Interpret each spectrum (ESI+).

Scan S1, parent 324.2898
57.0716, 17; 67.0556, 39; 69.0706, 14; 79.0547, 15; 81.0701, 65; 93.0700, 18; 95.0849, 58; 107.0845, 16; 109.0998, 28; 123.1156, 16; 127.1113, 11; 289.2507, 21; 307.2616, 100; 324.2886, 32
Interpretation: Peaks explained: 307.2616 C20H35O2+, 81.0701 C6H9+. Ion formula C20H38NO2+; adduct and structure open. Confidence 1.00. tR 456 s.

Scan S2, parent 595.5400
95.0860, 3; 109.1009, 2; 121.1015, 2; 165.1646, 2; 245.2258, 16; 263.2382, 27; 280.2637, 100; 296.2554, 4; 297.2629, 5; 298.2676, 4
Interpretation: Ion formula C36H71N2O4+; adduct and structure open. Confidence 0.99. tR 426 s.

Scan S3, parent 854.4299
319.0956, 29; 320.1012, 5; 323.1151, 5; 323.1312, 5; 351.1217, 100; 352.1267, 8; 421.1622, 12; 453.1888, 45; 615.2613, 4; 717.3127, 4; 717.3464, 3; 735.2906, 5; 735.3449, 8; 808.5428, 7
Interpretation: Not annotated. tR 451 s.

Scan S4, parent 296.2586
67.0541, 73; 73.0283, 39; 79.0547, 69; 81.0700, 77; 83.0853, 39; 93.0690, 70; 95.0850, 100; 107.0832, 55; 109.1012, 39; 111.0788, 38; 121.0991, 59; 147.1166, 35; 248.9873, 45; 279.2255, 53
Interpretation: Peaks explained: 95.0850 C7H11+, 81.0700 C6H9+. Ion formula C18H34NO2+; adduct and structure open. Confidence 0.98. tR 395 s.

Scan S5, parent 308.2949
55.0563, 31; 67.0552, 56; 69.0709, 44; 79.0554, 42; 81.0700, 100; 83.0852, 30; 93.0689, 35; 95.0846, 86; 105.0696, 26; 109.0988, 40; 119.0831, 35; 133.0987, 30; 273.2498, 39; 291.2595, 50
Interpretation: Peaks explained: 95.0846 C7H11+, 81.0700 C6H9+, 67.0552 C5H7+. Ion formula C20H38NO+; adduct and structure open. Confidence 0.99. tR 450 s.

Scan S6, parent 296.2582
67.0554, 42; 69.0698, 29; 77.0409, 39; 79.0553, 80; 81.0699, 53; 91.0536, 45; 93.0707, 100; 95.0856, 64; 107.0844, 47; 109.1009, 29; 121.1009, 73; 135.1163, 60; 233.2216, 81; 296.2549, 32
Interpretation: Peaks explained: 121.1009 C9H13+, 95.0856 C7H11+, 93.0707 C7H9+. Ion formula C18H34NO2+; adduct and structure open. Confidence 0.98. tR 448 s.

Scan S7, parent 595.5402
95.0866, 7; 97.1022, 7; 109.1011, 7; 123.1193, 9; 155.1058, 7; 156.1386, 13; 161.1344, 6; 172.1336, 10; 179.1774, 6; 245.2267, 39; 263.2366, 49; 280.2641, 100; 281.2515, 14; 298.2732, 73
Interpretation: Fragment formulas: 298.2732 C18H36NO2+, 280.2641 C18H34NO+, 263.2366 C18H31O+, 245.2267 C18H29+. Ion formula C36H71N2O4+; adduct and structure open. Confidence 0.99. tR 457 s.

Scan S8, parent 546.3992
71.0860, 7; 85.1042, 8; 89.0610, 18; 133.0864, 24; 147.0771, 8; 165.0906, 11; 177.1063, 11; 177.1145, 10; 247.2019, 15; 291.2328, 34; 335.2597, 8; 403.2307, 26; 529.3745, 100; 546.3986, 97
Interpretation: Likely formula C29H52O8 ([M+NH4]+, ion C29H56NO8+). Likely class: Benzene and substituted derivatives. Confidence 0.97. tR 459 s.
Ranked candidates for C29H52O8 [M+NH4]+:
CCCCCCC(C)(C)c1ccc(OCCOCCOCCOCCOCCOCCOCCO)cc1: 31%
CCCCCCCCCc1ccc(OCCOCCOCCOCCOCCOCCOCCO)cc1: 15%
CCC(C)CCC(CC)c1ccc(OCCOCCOCCOCCOCCOCCOCCO)cc1: 5%
CC(C)CCCCCCc1ccc(OCCOCCOCCOCCOCCOCCOCCO)cc1: 4%
something else: 45%

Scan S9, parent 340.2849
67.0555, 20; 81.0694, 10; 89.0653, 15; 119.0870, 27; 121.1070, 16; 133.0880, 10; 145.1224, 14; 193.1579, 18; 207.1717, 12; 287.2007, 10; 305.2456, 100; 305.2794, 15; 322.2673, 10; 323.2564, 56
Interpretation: Fragment formulas: 323.2564 C20H35O3+, 305.2456 C20H33O2+, 193.1579 C13H21O+, 145.1224 C8H17O2+. Ion formula C20H38NO3+; adduct and structure open. Confidence 0.99. tR 396 s.

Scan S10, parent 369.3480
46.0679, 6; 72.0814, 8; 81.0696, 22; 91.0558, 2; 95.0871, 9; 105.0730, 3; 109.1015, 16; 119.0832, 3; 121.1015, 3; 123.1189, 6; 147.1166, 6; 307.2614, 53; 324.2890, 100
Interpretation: Fragment formulas: 324.2890 C20H38NO2+, 147.1166 C11H15+, 109.1015 C8H13+, 81.0696 C6H9+, 72.0814 C4H10N+. Ion formula C22H45N2O2+; adduct and structure open. Confidence 0.99. tR 455 s.

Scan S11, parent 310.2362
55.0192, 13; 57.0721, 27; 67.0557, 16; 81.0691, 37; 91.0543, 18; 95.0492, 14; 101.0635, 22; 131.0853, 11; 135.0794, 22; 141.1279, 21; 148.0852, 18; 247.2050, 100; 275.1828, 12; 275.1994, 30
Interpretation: Main product ions: 247.2050 C17H27O+, 81.0691 C6H9+. Ion formula C18H32NO3+; adduct and structure open. Confidence 0.99. tR 393 s.

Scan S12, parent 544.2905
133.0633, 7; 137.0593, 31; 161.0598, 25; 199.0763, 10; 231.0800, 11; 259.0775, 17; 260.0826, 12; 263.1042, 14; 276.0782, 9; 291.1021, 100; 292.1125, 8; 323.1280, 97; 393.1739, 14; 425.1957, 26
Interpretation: Main product ions: 323.1280 C20H19O4+, 291.1021 C19H15O3+. Likely formula C30H38O8 ([M+NH4]+, ion C30H42NO8+). Confidence 0.99. tR 422 s.
Ranked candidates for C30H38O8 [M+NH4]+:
COc1cc(C2Oc3c(OC)cc(C=CCOC(=O)CC(C)C)cc3C2COC(=O)CC(C)C)ccc1O: 49%
something else: 51%

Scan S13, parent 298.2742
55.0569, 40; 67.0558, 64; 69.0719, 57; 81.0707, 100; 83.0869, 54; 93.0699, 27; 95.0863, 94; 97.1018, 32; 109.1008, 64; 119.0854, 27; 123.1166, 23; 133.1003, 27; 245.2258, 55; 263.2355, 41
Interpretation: Fragment formulas: 109.1008 C8H13+, 95.0863 C7H11+, 81.0707 C6H9+. Ion formula C18H36NO2+; adduct and structure open. Confidence 1.00. tR 457 s.

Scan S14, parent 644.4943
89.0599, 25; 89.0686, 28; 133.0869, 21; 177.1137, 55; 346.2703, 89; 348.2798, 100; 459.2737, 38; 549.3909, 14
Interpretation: Main product ions: 133.0869 C6H13O3+, 89.0599 C4H9O2+. Ion formula C32H70NO11+; adduct and structure open. Confidence 0.96. tR 466 s.

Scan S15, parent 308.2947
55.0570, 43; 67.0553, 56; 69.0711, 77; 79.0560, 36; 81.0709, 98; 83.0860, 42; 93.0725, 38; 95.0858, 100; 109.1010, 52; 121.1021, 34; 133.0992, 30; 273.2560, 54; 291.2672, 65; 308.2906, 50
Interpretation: Peaks explained: 95.0858 C7H11+, 81.0709 C6H9+. Ion formula C20H38NO+; adduct and structure open. Confidence 0.99. tR 444 s.

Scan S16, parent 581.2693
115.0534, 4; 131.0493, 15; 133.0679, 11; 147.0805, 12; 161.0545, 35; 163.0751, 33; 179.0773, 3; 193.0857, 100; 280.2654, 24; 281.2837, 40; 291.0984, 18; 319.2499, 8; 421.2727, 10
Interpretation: Peaks explained: 291.0984 C17H16NaO3+, 281.2837 C19H37O+, 193.0857 C11H13O3+, 163.0751 C10H11O2+. Likely formula C31H42O9 ([M+Na]+, ion C31H42NaO9+). Confidence 0.93. tR 431 s.
Ranked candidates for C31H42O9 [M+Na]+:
COc1cc(C(OC)C(COC(=O)CC(C)C)Oc2ccc(C=CCOC(=O)CC(C)C)cc2OC)ccc1O: 53%
something else: 47%

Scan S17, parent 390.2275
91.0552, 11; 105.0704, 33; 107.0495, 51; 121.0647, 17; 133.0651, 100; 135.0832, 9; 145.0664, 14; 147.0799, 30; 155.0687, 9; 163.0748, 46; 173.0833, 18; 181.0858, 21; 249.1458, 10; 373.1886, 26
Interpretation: Assigned ions: 133.0651 C9H9O+, 107.0495 C7H7O+. Ion formula C22H32NO5+; adduct and structure open. Confidence 0.99. tR 433 s.

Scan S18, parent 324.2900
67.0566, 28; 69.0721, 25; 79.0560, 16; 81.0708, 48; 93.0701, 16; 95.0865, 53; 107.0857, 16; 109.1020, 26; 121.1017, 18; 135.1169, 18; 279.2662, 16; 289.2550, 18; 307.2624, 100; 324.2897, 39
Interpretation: Fragment formulas: 307.2624 C20H35O2+, 95.0865 C7H11+, 81.0708 C6H9+. Ion formula C20H38NO2+; adduct and structure open. Confidence 1.00. tR 462 s.

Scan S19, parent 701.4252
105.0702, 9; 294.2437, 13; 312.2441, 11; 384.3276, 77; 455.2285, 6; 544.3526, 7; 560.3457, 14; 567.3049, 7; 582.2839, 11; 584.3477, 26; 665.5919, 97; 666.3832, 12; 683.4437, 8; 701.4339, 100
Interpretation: No confident match or formula. tR 397 s.

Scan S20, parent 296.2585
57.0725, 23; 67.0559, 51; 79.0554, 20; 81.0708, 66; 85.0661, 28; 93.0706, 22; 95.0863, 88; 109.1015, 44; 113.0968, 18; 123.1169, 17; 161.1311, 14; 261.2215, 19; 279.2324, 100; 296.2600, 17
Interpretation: Peaks explained: 279.2324 C18H31O2+, 261.2215 C18H29O+, 109.1015 C8H13+, 95.0863 C7H11+, 93.0706 C7H9+, 81.0708 C6H9+. Ion formula C18H34NO2+; adduct and structure open. Confidence 0.98. tR 405 s.

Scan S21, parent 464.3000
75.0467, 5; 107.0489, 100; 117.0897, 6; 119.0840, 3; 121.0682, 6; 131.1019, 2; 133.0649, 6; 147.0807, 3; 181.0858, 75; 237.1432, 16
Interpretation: Peaks explained: 181.0858 C10H13O3+, 133.0649 C9H9O+, 107.0489 C7H7O+. Ion formula C26H42NO6+; adduct and structure open. Confidence 0.99. tR 407 s.

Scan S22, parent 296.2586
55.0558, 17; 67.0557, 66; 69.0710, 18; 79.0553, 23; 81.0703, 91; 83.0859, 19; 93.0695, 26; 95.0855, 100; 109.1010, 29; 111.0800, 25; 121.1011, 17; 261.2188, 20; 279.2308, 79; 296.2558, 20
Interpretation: Assigned ions: 95.0855 C7H11+, 81.0703 C6H9+. Ion formula C18H34NO2+; adduct and structure open. Confidence 0.98. tR 409 s.

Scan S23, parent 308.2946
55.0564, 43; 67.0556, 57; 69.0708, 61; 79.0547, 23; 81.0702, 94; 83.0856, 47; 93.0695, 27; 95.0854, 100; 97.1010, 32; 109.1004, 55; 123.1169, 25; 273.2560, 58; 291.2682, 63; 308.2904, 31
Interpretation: Fragment formulas: 291.2682 C20H35O+, 95.0854 C7H11+, 81.0702 C6H9+. Ion formula C20H38NO+; adduct and structure open. Confidence 1.00. tR 459 s.

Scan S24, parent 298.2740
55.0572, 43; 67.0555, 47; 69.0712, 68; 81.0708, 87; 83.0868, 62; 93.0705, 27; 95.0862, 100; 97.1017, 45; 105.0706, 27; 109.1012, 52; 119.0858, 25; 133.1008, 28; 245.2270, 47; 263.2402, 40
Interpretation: Fragment formulas: 245.2270 C18H29+, 109.1012 C8H13+, 95.0862 C7H11+, 81.0708 C6H9+. Ion formula C18H36NO2+; adduct and structure open. Confidence 1.00. tR 442 s.

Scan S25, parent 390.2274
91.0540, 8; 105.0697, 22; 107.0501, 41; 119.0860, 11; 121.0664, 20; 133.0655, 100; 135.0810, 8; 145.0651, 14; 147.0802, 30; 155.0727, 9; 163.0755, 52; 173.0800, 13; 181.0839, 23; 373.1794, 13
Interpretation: Main product ions: 163.0755 C10H11O2+, 147.0802 C10H11O+, 145.0651 C10H9O+, 133.0655 C9H9O+, 107.0501 C7H7O+, 105.0697 C8H9+. Ion formula C22H32NO5+; adduct and structure open. Confidence 0.99. tR 433 s.

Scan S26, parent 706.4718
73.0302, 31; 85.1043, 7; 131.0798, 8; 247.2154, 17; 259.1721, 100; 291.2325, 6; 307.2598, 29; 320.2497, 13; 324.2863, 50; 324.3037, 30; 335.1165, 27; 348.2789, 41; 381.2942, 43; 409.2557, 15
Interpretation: Unknown. tR 461 s.

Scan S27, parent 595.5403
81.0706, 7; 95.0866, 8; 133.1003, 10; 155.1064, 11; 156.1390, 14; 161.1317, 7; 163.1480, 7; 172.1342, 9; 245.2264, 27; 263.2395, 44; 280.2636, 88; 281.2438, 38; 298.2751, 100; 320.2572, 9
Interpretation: Ion formula C36H71N2O4+; adduct and structure open. Confidence 0.99. tR 452 s.

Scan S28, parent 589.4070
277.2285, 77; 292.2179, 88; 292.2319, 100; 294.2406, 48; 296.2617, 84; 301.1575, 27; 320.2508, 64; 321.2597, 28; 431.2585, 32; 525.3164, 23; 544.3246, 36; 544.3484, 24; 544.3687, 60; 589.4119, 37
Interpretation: No annotation. tR 400 s.

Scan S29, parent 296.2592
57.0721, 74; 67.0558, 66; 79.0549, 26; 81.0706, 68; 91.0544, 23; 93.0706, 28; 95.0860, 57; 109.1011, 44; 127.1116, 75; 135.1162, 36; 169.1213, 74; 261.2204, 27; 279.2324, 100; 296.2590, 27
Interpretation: Assigned ions: 279.2324 C18H31O2+, 169.1213 C10H17O2+, 127.1116 C8H15O+. Ion formula C18H34NO2+; adduct and structure open. Confidence 0.99. tR 419 s.

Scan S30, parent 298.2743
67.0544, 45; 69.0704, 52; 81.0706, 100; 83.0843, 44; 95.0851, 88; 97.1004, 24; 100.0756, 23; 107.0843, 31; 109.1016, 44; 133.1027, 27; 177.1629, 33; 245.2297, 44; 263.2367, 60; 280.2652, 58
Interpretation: Ion formula C18H36NO2+; adduct and structure open. Confidence 1.00. tR 401 s.

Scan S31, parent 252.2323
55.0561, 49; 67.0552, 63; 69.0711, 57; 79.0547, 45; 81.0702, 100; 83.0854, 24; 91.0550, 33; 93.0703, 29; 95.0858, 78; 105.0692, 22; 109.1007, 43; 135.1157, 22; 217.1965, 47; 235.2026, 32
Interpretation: Ion formula C16H30NO+; adduct and structure open. Likely class: Fatty Acyls. Confidence 1.00. tR 468 s.

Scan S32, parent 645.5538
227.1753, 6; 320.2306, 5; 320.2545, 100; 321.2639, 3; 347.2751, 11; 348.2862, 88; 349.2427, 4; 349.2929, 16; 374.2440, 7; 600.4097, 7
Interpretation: No annotation. tR 451 s.

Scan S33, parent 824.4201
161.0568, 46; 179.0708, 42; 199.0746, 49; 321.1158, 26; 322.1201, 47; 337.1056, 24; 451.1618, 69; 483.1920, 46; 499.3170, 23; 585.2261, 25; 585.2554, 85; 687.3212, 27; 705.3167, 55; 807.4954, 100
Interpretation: Unknown. tR 446 s.

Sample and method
Source given for the study: unidentified soil organisms
Mass spectrometer: TripleTOF 5600
Study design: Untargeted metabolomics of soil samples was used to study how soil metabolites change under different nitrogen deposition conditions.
Method: positive mode, TripleTOF 5600
Material: soil
Study: Nitrogen deposition soil samples
